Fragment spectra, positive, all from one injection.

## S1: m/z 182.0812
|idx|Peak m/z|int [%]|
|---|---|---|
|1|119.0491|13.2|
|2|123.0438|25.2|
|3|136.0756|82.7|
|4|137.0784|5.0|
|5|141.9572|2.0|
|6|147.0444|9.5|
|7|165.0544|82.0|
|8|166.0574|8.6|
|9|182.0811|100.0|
Putatively Tyrosine (C9H11NO3, [M+H]+): NC(Cc1ccc(O)cc1)C(=O)O. (Organic acids and derivatives > Carboxylic acids and derivatives). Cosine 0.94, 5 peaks. Elutes at 0.6 min.
Peaks:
m/z 119.0491 C8H7O+ (loss of CH5NO2)
m/z 123.0438 C7H7O2+ (loss of C2H5NO)
m/z 136.0756 C8H10NO+ (loss of CH2O2)
m/z 147.0444 C9H7O2+ (loss of H2O + NH3)
m/z 165.0544 C9H9O3+ (loss of NH3)
m/z 182.0811 C9H12NO3+ precursor

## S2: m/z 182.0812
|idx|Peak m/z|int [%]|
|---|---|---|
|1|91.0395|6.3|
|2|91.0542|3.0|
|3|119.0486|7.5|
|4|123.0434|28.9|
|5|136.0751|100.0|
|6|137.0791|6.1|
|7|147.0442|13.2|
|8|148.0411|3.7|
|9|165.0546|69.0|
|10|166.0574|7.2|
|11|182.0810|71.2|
Putatively Tyrosine (C9H11NO3, [M+H]+): NC(Cc1ccc(O)cc1)C(=O)O. Class: Organic acids and derivatives / Carboxylic acids and derivatives. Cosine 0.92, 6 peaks. Elutes at 0.4 min.
Peaks:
m/z 91.0542 C7H7+ (loss of C2H5NO3)
m/z 119.0486 C8H7O+ (loss of CH5NO2)
m/z 123.0434 C7H7O2+ (loss of C2H5NO)
m/z 136.0751 C8H10NO+ (loss of CH2O2)
m/z 147.0442 C9H7O2+ (loss of H2O + NH3)
m/z 165.0546 C9H9O3+ (loss of NH3)
m/z 182.0810 C9H12NO3+ precursor

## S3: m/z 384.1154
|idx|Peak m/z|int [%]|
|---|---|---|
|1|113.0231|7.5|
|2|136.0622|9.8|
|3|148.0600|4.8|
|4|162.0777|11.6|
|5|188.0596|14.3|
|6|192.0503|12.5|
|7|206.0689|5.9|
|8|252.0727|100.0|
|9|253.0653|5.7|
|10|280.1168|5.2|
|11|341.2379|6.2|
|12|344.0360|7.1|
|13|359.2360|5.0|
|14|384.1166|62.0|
[M+H]+ of C14H17N5O8. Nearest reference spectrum S-N6-succinyladenosine, O=C(O)CC(Nc1ncnc2c1ncn2C1OC(CO)C(O)C1O)C(=O)O; the fit is partial, so an isomer is as likely. Compound class: Purine nucleosides. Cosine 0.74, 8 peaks. Elutes at 2.8 min.
Peaks:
m/z 136.0622 C5H6N5+
m/z 148.0600 C5H10NO4+
m/z 162.0777 C7H8N5+
m/z 192.0503 C6H10NO6+
m/z 252.0727 C9H10N5O4+
m/z 384.1166 C14H18N5O8+ precursor

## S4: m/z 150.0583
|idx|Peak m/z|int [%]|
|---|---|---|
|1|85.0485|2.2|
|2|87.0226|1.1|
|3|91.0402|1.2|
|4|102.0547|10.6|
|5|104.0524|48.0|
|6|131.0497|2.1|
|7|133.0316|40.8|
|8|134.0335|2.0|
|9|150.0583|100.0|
Methionine, CSCCC(N)C(=O)O; C5H11NO2S, [M+H]+. No standard was run. Class: Carboxylic acids and derivatives. Elutes at 0.3 min.
Structure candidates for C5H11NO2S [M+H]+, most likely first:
Methionine, CSCCC(N)C(=O)O: 0.91
other: 0.09
Peaks:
m/z 102.0547 C4H8NO2+ (loss of CH4S)
m/z 104.0524 C4H10NS+ (loss of CH2O2)
m/z 133.0316 C5H9O2S+ (loss of NH3)
m/z 150.0583 C5H12NO2S+ precursor

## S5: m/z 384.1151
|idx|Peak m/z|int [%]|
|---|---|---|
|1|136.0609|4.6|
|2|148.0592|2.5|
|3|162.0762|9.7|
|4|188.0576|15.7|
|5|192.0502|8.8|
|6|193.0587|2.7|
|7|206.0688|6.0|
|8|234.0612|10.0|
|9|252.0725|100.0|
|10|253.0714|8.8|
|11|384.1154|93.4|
Level 2: S-N6-succinyladenosine | C14H17N5O8 | [M+H]+ | C1(O)C(CO)OC(n2cnc3c(NC(CC(=O)O)C(=O)O)ncnc32)C1O. (Nucleosides, nucleotides, and analogues / Purine nucleosides). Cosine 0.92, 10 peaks. Elutes at 3.0 min.
Peaks:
m/z 162.0762 C6H12NO4+
m/z 188.0576 C8H6N5O+
m/z 192.0502 C6H10NO6+
m/z 252.0725 C9H10N5O4+ from *n1cnc2c(NC(CC(=O)O)C(=O)O)ncnc21
m/z 384.1154 C14H18N5O8+ precursor

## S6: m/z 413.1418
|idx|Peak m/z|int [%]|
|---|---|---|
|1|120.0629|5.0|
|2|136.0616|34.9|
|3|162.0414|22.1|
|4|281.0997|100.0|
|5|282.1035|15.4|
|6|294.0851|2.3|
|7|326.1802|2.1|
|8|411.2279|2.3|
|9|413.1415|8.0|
[M+H]+, C15H20N6O8, CC(O)C(NC(=O)Nc1ncnc2c1ncn2C1OC(CO)C(O)C1O)C(=O)O, N6-Threonylcarbamoyladenosine [level 2]. (Nucleosides, nucleotides, and analogues / Purine nucleosides). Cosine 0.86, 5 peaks. Elutes at 3.7 min.
Peaks:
m/z 136.0616 C5H6N5+ protonated adenine
m/z 162.0414 C6H4N5O+
m/z 281.0997 C10H13N6O4+ from *n1cnc2c(NC(=O)NC(C(=O)O)C(C)O)ncnc21
m/z 413.1415 C15H21N6O8+ precursor

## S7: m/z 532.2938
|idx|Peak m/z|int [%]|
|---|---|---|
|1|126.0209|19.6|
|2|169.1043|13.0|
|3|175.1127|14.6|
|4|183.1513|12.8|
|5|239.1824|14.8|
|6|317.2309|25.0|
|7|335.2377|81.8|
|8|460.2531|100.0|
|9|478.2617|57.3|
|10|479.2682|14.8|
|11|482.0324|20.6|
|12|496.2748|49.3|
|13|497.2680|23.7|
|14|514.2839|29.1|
Ion C26H46NO8S+, likely [M+H]+ of C26H45NO8S; structure open. Class: Steroids and steroid derivatives. Elutes at 4.9 min.
Structure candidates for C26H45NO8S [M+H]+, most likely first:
CC(CCC(=O)NCCS(=O)(=O)O)C1CCC2C3C(O)CC4C(O)C(O)CCC4(C)C3CC(O)C12C: 0.09
CC(CCC(=O)NCCS(=O)(=O)O)C1CCC2(O)C3C(O)CC4CC(O)CC(O)C4(C)C3CCC12C: 0.04
other: 0.87
Peaks:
m/z 169.1043 C10H17S+
m/z 175.1127 C12H15O+
m/z 239.1824 C15H27S+
m/z 335.2377 C24H31O+
m/z 460.2531 C26H38NO4S+ (loss of H8O4)
m/z 478.2617 C26H40NO5S+ (loss of 3 H2O)
m/z 479.2682 C23H43O8S+ (loss of C3H3N)
m/z 496.2748 C26H42NO6S+ (loss of 2 H2O)
m/z 514.2839 C26H44NO7S+ (loss of H2O)

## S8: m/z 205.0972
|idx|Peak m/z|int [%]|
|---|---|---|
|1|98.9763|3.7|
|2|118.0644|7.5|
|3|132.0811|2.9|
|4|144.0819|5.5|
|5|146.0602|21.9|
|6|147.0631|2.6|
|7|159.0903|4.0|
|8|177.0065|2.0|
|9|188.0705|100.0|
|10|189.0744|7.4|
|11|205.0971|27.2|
Putatively Tryptophan (C11H12N2O2, [M+H]+): NC(Cc1c[nH]c2ccccc12)C(=O)O The isomer O=C(O)CNCc1c[nH]c2ccccc12 fits about as well. (Indoles and derivatives). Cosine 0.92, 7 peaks. Elutes at 2.7 min.
Peaks:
m/z 118.0644 C8H8N+ (loss of C3H5NO2)
m/z 132.0811 C9H10N+ (loss of C2H3NO2)
m/z 146.0602 C9H8NO+ (loss of C2H5NO)
m/z 188.0705 C11H10NO2+ (loss of NH3)
m/z 205.0971 C11H13N2O2+ precursor

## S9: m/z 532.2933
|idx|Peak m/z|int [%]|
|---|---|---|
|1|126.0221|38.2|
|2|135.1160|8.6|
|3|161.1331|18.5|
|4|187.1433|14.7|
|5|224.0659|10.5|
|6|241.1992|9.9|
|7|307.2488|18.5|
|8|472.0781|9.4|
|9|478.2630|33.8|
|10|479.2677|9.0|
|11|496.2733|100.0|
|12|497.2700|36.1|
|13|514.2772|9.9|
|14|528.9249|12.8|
Composition C26H46NO8S+; not identified further. Class: Steroids and steroid derivatives. Elutes at 5.1 min.
Structure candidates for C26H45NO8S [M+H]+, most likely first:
CC(CCC(=O)NCCS(=O)(=O)O)C1CCC2(O)C3C(O)CC4CC(O)CC(O)C4(C)C3CCC12C: 0.15
CCC12CCC(O)CC1C(O)C(O)C1C3CCC(C(C)CCC(=O)NCCS(=O)(=O)O)C3C(O)CC12: 0.10
CC(CC(O)C(=O)NCCS(=O)(=O)O)C1CC(O)C2C3C(O)CC4CC(O)CCC4(C)C3CCC12C: 0.09
CC(CC(O)C(=O)NCCS(=O)(=O)O)C1CCC2C3C(O)CC4CC(O)CCC4(C)C3CC(O)C12C: 0.03
other: 0.63
Peaks:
m/z 126.0221 C2H8NO3S+
m/z 135.1160 C10H15+
m/z 161.1331 C12H17+
m/z 224.0659 C15H12S+•
m/z 241.1992 C15H29S+
m/z 307.2488 C16H35O5+
m/z 478.2630 C26H40NO5S+ (loss of 3 H2O)
m/z 496.2733 C26H42NO6S+ (loss of 2 H2O)

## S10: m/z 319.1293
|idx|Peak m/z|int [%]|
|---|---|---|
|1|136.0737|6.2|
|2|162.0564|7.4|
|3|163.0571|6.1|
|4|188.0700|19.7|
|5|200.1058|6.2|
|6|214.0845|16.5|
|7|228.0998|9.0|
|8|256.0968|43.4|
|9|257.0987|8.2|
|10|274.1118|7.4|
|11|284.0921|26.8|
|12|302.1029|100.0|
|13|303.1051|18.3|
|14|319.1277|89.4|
Composition C16H19N2O5+; not identified further. Elutes at 5.2 min.
Peaks:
m/z 188.0700 C11H10NO2+
m/z 214.0845 C10H14O5+•
m/z 256.0968 C15H14NO3+ (loss of CH5NO2)
m/z 284.0921 C16H14NO4+ (loss of H2O + NH3)
m/z 302.1029 C16H16NO5+ (loss of NH3)
m/z 319.1277 C16H19N2O5+ precursor

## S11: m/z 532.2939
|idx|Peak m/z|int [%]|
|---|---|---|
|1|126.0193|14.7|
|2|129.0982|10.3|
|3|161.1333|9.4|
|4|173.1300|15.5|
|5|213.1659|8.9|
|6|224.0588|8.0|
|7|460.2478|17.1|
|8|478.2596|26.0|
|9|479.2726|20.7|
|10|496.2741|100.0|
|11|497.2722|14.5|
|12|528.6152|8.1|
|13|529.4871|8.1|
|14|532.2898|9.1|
Composition C26H46NO8S+; not identified further. Class: Steroids and steroid derivatives. Elutes at 5.0 min.
Structure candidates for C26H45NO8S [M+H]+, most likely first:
CCC12CCC(O)CC1C(O)C(O)C1C3CCC(C(C)CCC(=O)NCCS(=O)(=O)O)C3C(O)CC12: 0.21
CC(CC(O)C(=O)NCCS(=O)(=O)O)C1CC(O)C2C3C(O)CC4CC(O)CCC4(C)C3CCC12C: 0.15
CC(CCC(=O)NCCS(=O)(=O)O)C1CCC2C3C(O)CC4C(O)C(O)CCC4(C)C3CC(O)C12C: 0.13
CC(CC(O)C(=O)NCCS(=O)(=O)O)C1CCC2C3C(O)CC4CC(O)CCC4(C)C3CC(O)C12C: 0.03
other: 0.48
Peaks:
m/z 126.0193 C5H4NO3+
m/z 161.1333 C12H17+
m/z 224.0588 C7H14NO5S+
m/z 460.2478 C23H40O7S+•
m/z 479.2726 C26H41NO5S+•
m/z 496.2741 C26H42NO6S+ (loss of 2 H2O)
m/z 532.2898 C26H46NO8S+ precursor

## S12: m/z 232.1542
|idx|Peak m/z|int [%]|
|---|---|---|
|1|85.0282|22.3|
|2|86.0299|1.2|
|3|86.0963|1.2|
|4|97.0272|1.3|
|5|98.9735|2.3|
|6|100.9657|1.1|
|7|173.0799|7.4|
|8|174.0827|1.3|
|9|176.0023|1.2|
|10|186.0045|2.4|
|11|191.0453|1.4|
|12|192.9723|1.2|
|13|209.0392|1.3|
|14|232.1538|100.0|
Composition C11H22NO4+; not identified further. Elutes at 2.5 min.
Peaks:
m/z 85.0282 C4H5O2+
m/z 86.0963 C5H12N+
m/z 173.0799 C8H13O4+ (loss of C3H9N)
m/z 232.1538 C11H22NO4+ precursor

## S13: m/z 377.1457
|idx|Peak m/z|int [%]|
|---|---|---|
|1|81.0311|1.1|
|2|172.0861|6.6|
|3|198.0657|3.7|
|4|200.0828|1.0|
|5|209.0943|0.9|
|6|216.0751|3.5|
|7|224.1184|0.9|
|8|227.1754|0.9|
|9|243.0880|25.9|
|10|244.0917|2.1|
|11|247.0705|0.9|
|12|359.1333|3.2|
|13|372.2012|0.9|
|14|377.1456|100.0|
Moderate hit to Riboflavin, n1c2c(O)nc(=O)nc-2n(CC(O)C(O)C(O)CO)c2cc(C)c(C)cc12; C17H20N4O6 as [M+H]+. The formula is firmer than the structure. Compound class: Pteridines and derivatives. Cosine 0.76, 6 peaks. Elutes at 4.0 min.
Peaks:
m/z 172.0861 C10H10N3+
m/z 198.0657 C11H8N3O+
m/z 200.0828 C11H10N3O+
m/z 243.0880 C12H11N4O2+
m/z 377.1456 C17H21N4O6+ precursor

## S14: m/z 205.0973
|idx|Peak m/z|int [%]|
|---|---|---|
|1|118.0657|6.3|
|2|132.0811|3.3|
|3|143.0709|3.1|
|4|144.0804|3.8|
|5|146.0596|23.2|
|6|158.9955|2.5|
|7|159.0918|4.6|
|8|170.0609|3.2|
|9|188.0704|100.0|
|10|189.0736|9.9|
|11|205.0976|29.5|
[M+H]+ of Tryptophan (C11H12N2O2); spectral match. c1(CC(N)C(=O)O)c[nH]c2ccccc12 Ambiguous: O=C(O)CNCc1c[nH]c2ccccc12 fits too. (Organoheterocyclic compounds / Indoles and derivatives). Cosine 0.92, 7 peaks. Elutes at 2.7 min.
Peaks:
m/z 118.0657 C8H8N+ (loss of C3H5NO2)
m/z 132.0811 C9H10N+ (loss of C2H3NO2)
m/z 144.0804 C10H10N+ (loss of CH3NO2)
m/z 146.0596 C9H8NO+ (loss of C2H5NO)
m/z 159.0918 C10H11N2+ (loss of CH2O2)
m/z 170.0609 C11H8NO+ (loss of H2O + NH3)
m/z 188.0704 C11H10NO2+ (loss of NH3)
m/z 205.0976 C11H13N2O2+ precursor

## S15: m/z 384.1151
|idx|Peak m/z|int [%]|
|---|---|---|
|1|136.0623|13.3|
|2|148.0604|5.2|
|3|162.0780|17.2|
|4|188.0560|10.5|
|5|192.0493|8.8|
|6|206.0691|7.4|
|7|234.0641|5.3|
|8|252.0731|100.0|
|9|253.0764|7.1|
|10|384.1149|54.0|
S-N6-succinyladenosine, C14H17N5O8, [M+H]+, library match (level 2). SMILES c1nc(NC(CC(=O)O)C(=O)O)c2ncn(C3OC(CO)C(O)C3O)c2n1. Belongs to Nucleosides, nucleotides, and analogues / Purine nucleosides. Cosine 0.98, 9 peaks. Elutes at 3.0 min.
Peaks:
m/z 136.0623 C5H6N5+ protonated adenine
m/z 148.0604 C5H10NO4+
m/z 162.0780 C7H8N5+
m/z 252.0731 C9H10N5O4+ from *n1cnc2c(NC(CC(=O)O)C(=O)O)ncnc21
m/z 384.1149 C14H18N5O8+ precursor

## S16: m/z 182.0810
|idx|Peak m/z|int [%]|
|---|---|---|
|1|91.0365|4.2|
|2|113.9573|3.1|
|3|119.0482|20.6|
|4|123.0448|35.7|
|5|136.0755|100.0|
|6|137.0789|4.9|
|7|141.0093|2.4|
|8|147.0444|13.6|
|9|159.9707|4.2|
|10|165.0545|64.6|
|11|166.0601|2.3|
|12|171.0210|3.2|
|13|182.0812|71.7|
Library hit: Tyrosine; C9H11NO3; [M+H]+; NC(Cc1ccc(O)cc1)C(=O)O. Compound class: Carboxylic acids and derivatives. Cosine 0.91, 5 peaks. Elutes at 0.4 min.
Peaks:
m/z 119.0482 C8H7O+ (loss of CH5NO2)
m/z 123.0448 C7H7O2+ (loss of C2H5NO)
m/z 136.0755 C8H10NO+ (loss of CH2O2)
m/z 147.0444 C9H7O2+ (loss of H2O + NH3)
m/z 165.0545 C9H9O3+ (loss of NH3)
m/z 182.0812 C9H12NO3+ precursor

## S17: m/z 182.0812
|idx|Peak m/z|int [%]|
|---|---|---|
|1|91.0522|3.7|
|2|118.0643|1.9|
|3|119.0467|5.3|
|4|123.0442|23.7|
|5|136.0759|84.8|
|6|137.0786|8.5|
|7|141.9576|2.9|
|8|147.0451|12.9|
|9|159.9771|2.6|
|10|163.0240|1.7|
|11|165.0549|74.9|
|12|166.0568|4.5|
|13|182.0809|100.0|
Putatively Tyrosine (C9H11NO3, [M+H]+): NC(Cc1ccc(O)cc1)C(=O)O. Belongs to Carboxylic acids and derivatives. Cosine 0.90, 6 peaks. Elutes at 0.4 min.
Peaks:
m/z 123.0442 C7H7O2+ (loss of C2H5NO)
m/z 136.0759 C8H10NO+ (loss of CH2O2)
m/z 147.0451 C9H7O2+ (loss of H2O + NH3)
m/z 165.0549 C9H9O3+ (loss of NH3)
m/z 182.0809 C9H12NO3+ precursor

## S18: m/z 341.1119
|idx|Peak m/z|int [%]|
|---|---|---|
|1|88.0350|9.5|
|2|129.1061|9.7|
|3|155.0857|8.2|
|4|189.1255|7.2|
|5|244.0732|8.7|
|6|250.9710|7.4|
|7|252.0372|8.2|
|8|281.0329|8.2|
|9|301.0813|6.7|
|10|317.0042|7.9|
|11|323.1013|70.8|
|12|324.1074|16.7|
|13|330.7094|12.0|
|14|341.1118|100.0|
Ion C16H18N2NaO5+, likely [M+Na]+ of C16H18N2O5; structure open. This ion alone may not settle the call. Elutes at 4.6 min.
Peaks:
m/z 155.0857 C12H11+
m/z 323.1013 C16H16N2NaO4+ (loss of H2O)
m/z 341.1118 C16H18N2NaO5+ precursor

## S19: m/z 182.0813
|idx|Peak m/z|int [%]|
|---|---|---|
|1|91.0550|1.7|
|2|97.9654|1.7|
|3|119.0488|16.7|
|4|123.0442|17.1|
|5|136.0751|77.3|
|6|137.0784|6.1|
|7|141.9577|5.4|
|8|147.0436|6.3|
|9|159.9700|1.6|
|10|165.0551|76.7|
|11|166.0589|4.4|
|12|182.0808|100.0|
[M+H]+ of Tyrosine (C9H11NO3); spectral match. NC(Cc1ccc(O)cc1)C(=O)O. (Organic acids and derivatives > Carboxylic acids and derivatives). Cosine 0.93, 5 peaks. Elutes at 0.6 min.
Peaks:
m/z 119.0488 C8H7O+ (loss of CH5NO2)
m/z 123.0442 C7H7O2+ (loss of C2H5NO)
m/z 136.0751 C8H10NO+ (loss of CH2O2)
m/z 147.0436 C9H7O2+ (loss of H2O + NH3)
m/z 165.0551 C9H9O3+ (loss of NH3)
m/z 182.0808 C9H12NO3+ precursor

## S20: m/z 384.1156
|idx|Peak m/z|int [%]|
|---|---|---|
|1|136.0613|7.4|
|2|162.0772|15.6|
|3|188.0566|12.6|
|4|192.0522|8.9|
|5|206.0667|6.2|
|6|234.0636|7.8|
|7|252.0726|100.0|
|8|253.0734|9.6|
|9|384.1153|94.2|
Neutral formula C14H17N5O8 ([M+H]+); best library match S-N6-succinyladenosine, SMILES n1cnc2c(ncn2C2OC(CO)C(O)C2O)c1NC(CC(=O)O)C(=O)O. Compound class: Nucleosides, nucleotides, and analogues > Purine nucleosides. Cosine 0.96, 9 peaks. Elutes at 3.3 min.
Peaks:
m/z 162.0772 C7H8N5+
m/z 188.0566 C8H6N5O+
m/z 192.0522 C7H6N5O2+
m/z 252.0726 C9H10N5O4+ from *n1cnc2c(NC(CC(=O)O)C(=O)O)ncnc21
m/z 384.1153 C14H18N5O8+ precursor

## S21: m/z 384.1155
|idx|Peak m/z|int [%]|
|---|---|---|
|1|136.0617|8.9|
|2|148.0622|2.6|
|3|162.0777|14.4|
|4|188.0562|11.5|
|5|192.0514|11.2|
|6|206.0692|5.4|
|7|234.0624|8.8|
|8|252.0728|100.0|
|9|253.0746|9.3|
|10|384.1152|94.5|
Putatively S-N6-succinyladenosine (C14H17N5O8, [M+H]+): O=C(O)CC(Nc1ncnc2c1ncn2C1OC(CO)C(O)C1O)C(=O)O. Compound class: Nucleosides, nucleotides, and analogues > Purine nucleosides. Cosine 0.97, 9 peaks. Elutes at 3.3 min.
Peaks:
m/z 136.0617 C5H6N5+ protonated adenine
m/z 148.0622 C6H6N5+
m/z 162.0777 C7H8N5+
m/z 192.0514 C7H6N5O2+
m/z 234.0624 C9H8N5O3+
m/z 252.0728 C9H10N5O4+ from *n1cnc2c(NC(CC(=O)O)C(=O)O)ncnc21
m/z 384.1152 C14H18N5O8+ precursor

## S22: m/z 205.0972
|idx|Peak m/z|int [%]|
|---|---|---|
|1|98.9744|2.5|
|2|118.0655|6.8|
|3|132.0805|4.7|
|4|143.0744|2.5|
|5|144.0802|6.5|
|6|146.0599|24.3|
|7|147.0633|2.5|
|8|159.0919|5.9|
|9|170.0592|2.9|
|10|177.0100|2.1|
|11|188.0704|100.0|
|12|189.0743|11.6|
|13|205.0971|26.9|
C11H12N2O2, seen as [M+H]+. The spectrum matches Tryptophan, NC(Cc1c[nH]c2ccccc12)C(=O)O (MSI level 2). Alternative with the same formula: O=C(O)CNCc1c[nH]c2ccccc12. Compound class: Organoheterocyclic compounds / Indoles and derivatives. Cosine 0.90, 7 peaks. Elutes at 2.7 min.
Peaks:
m/z 118.0655 C8H8N+ (loss of C3H5NO2)
m/z 132.0805 C9H10N+ (loss of C2H3NO2)
m/z 144.0802 C10H10N+ (loss of CH3NO2)
m/z 146.0599 C9H8NO+ (loss of C2H5NO)
m/z 159.0919 C10H11N2+ (loss of CH2O2)
m/z 170.0592 C11H8NO+ (loss of H2O + NH3)
m/z 188.0704 C11H10NO2+ (loss of NH3)
m/z 205.0971 C11H13N2O2+ precursor

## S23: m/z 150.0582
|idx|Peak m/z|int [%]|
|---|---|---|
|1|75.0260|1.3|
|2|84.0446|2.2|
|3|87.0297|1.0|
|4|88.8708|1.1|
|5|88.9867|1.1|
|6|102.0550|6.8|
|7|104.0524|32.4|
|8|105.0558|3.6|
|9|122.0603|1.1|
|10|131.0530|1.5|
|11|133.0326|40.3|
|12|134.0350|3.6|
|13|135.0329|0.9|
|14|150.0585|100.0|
Methionine, CSCCC(N)C(=O)O; C5H11NO2S, [M+H]+. No standard was run. Class: Carboxylic acids and derivatives. Elutes at 0.4 min.
Structure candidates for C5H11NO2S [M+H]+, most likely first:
Methionine, CSCCC(N)C(=O)O: 0.91
other: 0.09
Peaks:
m/z 84.0446 C4H6NO+ (loss of CH6OS)
m/z 102.0550 C4H8NO2+ (loss of CH4S)
m/z 104.0524 C4H10NS+ (loss of CH2O2)
m/z 133.0326 C5H9O2S+ (loss of NH3)
m/z 150.0585 C5H12NO2S+ precursor

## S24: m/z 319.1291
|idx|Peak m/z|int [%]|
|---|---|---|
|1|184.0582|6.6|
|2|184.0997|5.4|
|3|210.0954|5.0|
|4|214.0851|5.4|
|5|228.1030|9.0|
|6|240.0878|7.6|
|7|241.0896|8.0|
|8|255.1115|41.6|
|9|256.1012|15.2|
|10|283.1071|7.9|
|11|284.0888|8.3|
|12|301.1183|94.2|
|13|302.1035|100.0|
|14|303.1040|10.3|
Composition C16H19N2O5+; not identified further. Elutes at 4.8 min.
Structure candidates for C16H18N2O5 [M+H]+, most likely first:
C=CC1=C(C)C(=O)NC1(O)C=C1NC(=O)C(CCC(=O)O)=C1C: 0.18
C=CC1=C(C)C(O)(C=C2NC(=O)C(CCC(=O)O)=C2C)NC1=O: 0.07
C=CC1=C(C)C(=O)NC1=CC1(O)NC(=O)C(CCC(=O)O)=C1C: 0.06
C=CC1=C(C)C(=CC2(O)NC(=O)C(CCC(=O)O)=C2C)NC1=O: 0.04
other: 0.65
Peaks:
m/z 228.1030 C14H14NO2+ (loss of C2H5NO3)
m/z 240.0878 C11H14NO5+ (loss of C5H5N)
m/z 283.1071 C16H15N2O3+ (loss of 2 H2O)
m/z 301.1183 C16H17N2O4+ (loss of H2O)
m/z 302.1035 C16H16NO5+ (loss of NH3)

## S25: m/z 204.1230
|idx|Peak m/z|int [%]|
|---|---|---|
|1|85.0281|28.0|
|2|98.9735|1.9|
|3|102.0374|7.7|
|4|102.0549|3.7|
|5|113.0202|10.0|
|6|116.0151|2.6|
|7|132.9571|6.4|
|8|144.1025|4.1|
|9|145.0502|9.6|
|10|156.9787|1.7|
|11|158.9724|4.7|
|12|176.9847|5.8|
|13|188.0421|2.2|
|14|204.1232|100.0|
Composition C9H18NO4+; not identified further. Elutes at 0.4 min.
Structure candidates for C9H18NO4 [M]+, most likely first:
Acetylcarnitine, CC(=O)OC(CC(=O)O)C[N+](C)(C)C: 0.30
other: 0.70
Peaks:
m/z 85.0281 C4H5O2+
m/z 102.0549 C4H8NO2+
m/z 144.1025 C7H14NO2+ (loss of C2H4O2)
m/z 145.0502 C6H9O4+ (loss of C3H9N)
m/z 204.1232 C9H18NO4+ precursor

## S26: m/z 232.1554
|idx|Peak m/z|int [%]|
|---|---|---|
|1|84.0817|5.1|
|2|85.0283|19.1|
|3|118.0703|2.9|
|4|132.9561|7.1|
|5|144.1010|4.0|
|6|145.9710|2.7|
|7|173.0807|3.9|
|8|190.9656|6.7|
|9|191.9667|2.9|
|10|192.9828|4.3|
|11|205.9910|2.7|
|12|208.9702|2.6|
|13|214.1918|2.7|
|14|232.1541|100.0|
acylcarnitine; CAR 4:0; C11H21NO4; [M+H]+. Elutes at 1.6 min.
Peaks:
m/z 84.0817 C5H10N+
m/z 85.0283 C4H5O2+
m/z 144.1010 C7H14NO2+ (loss of C4H8O2)
m/z 173.0807 C8H13O4+ (loss of C3H9N)
m/z 232.1541 C11H22NO4+ precursor

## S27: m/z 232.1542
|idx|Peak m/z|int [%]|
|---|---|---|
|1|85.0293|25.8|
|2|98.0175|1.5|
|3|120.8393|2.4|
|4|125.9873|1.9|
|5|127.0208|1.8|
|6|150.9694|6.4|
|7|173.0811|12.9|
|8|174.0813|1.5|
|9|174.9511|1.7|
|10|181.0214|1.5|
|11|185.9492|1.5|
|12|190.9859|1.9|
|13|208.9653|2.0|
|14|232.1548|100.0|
Composition C11H22NO4+; not identified further. Elutes at 2.4 min.
Peaks:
m/z 85.0293 C4H5O2+
m/z 173.0811 C8H13O4+ (loss of C3H9N)
m/z 232.1548 C11H22NO4+ precursor

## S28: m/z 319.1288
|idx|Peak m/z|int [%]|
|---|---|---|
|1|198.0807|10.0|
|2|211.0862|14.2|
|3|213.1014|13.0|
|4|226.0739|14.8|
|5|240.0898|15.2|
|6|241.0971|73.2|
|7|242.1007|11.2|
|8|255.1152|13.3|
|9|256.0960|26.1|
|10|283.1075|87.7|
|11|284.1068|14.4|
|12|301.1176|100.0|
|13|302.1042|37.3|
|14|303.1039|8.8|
Ion C16H19N2O5+, likely [M+H]+ of C16H18N2O5; structure open. Elutes at 4.6 min.
Structure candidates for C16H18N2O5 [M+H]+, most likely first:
C=CC1=C(C)C(=O)NC1(O)C=C1NC(=O)C(CCC(=O)O)=C1C: 0.19
C=CC1=C(C)C(=O)NC1=CC1(O)NC(=O)C(CCC(=O)O)=C1C: 0.08
C=CC1=C(C)C(O)(C=C2NC(=O)C(CCC(=O)O)=C2C)NC1=O: 0.06
other: 0.67
Peaks:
m/z 211.0862 C13H11N2O+
m/z 213.1014 C13H13N2O+
m/z 226.0739 C13H10N2O2+•
m/z 240.0898 C14H12N2O2+•
m/z 241.0971 C14H13N2O2+ (loss of C2H6O3)
m/z 256.0960 C15H14NO3+ (loss of CH5NO2)
m/z 283.1075 C16H15N2O3+ (loss of 2 H2O)
m/z 301.1176 C16H17N2O4+ (loss of H2O)

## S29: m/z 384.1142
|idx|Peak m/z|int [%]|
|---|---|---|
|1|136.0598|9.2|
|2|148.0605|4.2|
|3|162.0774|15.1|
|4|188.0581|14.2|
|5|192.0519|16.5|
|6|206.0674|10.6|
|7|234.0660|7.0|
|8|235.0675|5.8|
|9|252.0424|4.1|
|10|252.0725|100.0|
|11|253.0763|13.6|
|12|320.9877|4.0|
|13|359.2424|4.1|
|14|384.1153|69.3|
C14H17N5O8, [M+H]+: S-N6-succinyladenosine or an isomer (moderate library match). O=C(O)CC(Nc1ncnc2c1ncn2C1OC(CO)C(O)C1O)C(=O)O. Compound class: Nucleosides, nucleotides, and analogues > Purine nucleosides. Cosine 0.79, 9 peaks. Elutes at 2.9 min.
Peaks:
m/z 136.0598 C4H10NO4+
m/z 148.0605 C5H10NO4+
m/z 162.0774 C7H8N5+
m/z 188.0581 C10H8N2O2+•
m/z 192.0519 C7H6N5O2+
m/z 206.0674 C8H8N5O2+
m/z 252.0725 C9H10N5O4+
m/z 384.1153 C14H18N5O8+ precursor

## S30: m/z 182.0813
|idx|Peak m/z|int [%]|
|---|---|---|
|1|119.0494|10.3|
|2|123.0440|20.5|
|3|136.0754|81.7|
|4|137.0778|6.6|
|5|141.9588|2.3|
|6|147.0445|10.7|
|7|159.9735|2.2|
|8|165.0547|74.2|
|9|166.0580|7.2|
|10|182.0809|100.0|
[M+H]+ of Tyrosine (C9H11NO3); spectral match. NC(Cc1ccc(O)cc1)C(=O)O. Belongs to Organic acids and derivatives / Carboxylic acids and derivatives. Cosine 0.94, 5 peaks. Elutes at 0.6 min.
Peaks:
m/z 119.0494 C8H7O+ (loss of CH5NO2)
m/z 123.0440 C7H7O2+ (loss of C2H5NO)
m/z 136.0754 C8H10NO+ (loss of CH2O2)
m/z 147.0445 C9H7O2+ (loss of H2O + NH3)
m/z 165.0547 C9H9O3+ (loss of NH3)
m/z 182.0809 C9H12NO3+ precursor

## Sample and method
Mass spectrometer: maXis
Study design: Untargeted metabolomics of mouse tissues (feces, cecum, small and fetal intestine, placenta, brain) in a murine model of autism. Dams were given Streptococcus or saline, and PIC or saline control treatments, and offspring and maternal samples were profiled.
Run type: pooled QC
Study: CalTech murine model autism study
MassIVE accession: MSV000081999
